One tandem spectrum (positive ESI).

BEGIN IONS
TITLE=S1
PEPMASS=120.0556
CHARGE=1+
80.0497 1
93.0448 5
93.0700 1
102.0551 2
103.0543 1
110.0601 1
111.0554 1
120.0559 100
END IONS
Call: C6H6N3+; most likely C6H5N3 as [M+H]+. No structure assigned. Eluted at 0.4 min.
Structure candidates, most likely first: 1H-imidazo[4,5-b]pyridine, c1cnc2nc[nH]c2c1 as [M+H]+ (0.20); Pyrazolopyrimidine, c1cnc2ccnn2c1 as [M+H]+ (0.08); 7H-imidazo[1,5-a]pyrimidin-5-ium, c1cnc2c[nH]c[n+]2c1 as [M+H]+ (0.04); other (0.68)

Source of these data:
Sample origin: Homo sapiens
Instrument: Q Exactive
Sample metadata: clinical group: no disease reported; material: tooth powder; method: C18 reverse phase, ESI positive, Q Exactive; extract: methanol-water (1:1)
Study: phase2 1000 teeth
